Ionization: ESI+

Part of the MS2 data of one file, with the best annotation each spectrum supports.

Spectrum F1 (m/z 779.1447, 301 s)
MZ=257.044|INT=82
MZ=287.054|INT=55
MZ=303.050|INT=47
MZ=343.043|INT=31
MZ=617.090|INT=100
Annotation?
Not annotated.

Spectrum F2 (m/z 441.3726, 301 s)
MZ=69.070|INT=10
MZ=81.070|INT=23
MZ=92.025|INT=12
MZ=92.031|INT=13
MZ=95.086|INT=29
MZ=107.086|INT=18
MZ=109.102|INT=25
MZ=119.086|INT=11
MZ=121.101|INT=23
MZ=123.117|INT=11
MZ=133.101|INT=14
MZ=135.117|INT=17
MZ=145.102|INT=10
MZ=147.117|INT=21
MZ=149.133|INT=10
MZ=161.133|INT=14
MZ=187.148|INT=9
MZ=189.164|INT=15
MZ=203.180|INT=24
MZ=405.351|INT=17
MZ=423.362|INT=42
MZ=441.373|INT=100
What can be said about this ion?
Ion formula C30H49O2+; adduct and structure open. Class: Prenol lipids.
Annotated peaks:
  69.070 C5H9+
  81.070 C6H9+
  95.086 C7H11+
  107.086 C8H11+
  109.102 C8H13+
  119.086 C9H11+
  121.101 C9H13+
  123.117 C9H15+
  133.101 C10H13+
  135.117 C10H15+
  145.102 C11H13+
  147.117 C11H15+
  149.133 C11H17+
  161.133 C12H17+
  187.148 C14H19+
  189.164 C14H21+
  203.180 C15H23+
  405.351 C30H45+ (2 H2O lost)
  423.362 C30H47O+ (H2O lost)
  441.373 precursor

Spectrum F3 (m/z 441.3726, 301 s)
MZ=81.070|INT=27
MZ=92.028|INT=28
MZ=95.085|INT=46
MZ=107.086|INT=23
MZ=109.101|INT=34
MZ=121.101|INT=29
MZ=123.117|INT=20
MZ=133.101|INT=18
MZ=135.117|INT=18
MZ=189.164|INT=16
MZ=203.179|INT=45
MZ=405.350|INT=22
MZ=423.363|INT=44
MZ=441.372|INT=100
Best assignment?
Tentative composition C30H49O2+. May be an in-source fragment.
Annotated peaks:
  81.070 C6H9+
  95.085 C7H11+
  107.086 C8H11+
  109.101 C8H13+
  121.101 C9H13+
  123.117 C9H15+
  133.101 C10H13+
  135.117 C10H15+
  189.164 C14H21+
  203.179 C15H23+
  405.350 C30H45+ (2 H2O lost)
  423.363 C30H47O+ (H2O lost)
  441.372 precursor

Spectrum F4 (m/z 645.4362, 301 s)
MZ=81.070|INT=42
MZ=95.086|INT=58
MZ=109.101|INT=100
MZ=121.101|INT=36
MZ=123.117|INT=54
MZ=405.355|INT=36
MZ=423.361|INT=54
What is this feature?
Ion formula C38H61O8+; adduct and structure open.
Annotated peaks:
  81.070 C6H9+
  95.086 C7H11+
  109.101 C8H13+
  121.101 C9H13+
  123.117 C9H15+
  423.361 C30H47O+

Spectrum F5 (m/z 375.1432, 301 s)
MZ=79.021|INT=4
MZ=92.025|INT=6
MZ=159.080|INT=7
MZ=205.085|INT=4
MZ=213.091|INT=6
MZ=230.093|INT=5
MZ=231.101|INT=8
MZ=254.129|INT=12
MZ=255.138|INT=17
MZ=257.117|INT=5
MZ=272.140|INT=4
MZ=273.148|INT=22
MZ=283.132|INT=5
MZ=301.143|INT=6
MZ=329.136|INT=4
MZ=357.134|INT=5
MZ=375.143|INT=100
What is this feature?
Ion formula C20H23O7+; adduct and structure open.
Annotated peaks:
  92.025 C6H4O+•
  159.080 C11H11O+
  213.091 C14H13O2+
  230.093 C14H14O3+•
  231.101 C14H15O3+
  254.129 C17H18O2+•
  255.138 C17H19O2+
  257.117 C16H17O3+
  272.140 C17H20O3+•
  273.148 C17H21O3+
  301.143 C18H21O4+ (C2H2O3 lost)
  357.134 C20H21O6+ (H2O lost)
  375.143 precursor

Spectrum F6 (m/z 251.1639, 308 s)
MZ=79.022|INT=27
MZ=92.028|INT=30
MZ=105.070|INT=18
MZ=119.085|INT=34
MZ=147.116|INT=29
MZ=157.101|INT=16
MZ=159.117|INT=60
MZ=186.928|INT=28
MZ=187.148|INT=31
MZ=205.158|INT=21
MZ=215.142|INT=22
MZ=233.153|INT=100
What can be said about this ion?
Likely formula C15H22O3 ([M+H]+, ion C15H23O3+).
Annotated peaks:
  105.070 C8H9+
  119.085 C9H11+
  147.116 C11H15+
  157.101 C12H13+ (C3H10O3 lost)
  159.117 C12H15+ (C3H8O3 lost)
  187.148 C14H19+ (CH2O2 + H2O lost)
  205.158 C14H21O+ (CH2O2 lost)
  215.142 C15H19O+ (2 H2O lost)
  233.153 C15H21O2+ (H2O lost)

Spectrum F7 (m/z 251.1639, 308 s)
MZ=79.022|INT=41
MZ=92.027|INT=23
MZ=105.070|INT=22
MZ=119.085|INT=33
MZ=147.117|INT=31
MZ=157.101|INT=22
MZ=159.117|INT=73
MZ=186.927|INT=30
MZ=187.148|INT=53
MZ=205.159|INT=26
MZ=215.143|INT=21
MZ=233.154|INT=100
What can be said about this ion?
Likely formula C15H22O3 ([M+H]+, ion C15H23O3+).
Annotated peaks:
  105.070 C8H9+
  119.085 C9H11+
  147.117 C11H15+
  157.101 C12H13+ (C3H10O3 lost)
  159.117 C12H15+ (C3H8O3 lost)
  187.148 C14H19+ (CH2O2 + H2O lost)
  205.159 C14H21O+ (CH2O2 lost)
  215.143 C15H19O+ (2 H2O lost)
  233.154 C15H21O2+ (H2O lost)

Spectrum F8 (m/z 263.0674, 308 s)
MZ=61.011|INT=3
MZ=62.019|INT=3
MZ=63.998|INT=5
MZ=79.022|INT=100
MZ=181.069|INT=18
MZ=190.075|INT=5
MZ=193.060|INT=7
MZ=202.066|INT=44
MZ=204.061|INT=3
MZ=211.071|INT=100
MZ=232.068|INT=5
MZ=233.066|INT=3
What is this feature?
No confident match or formula.
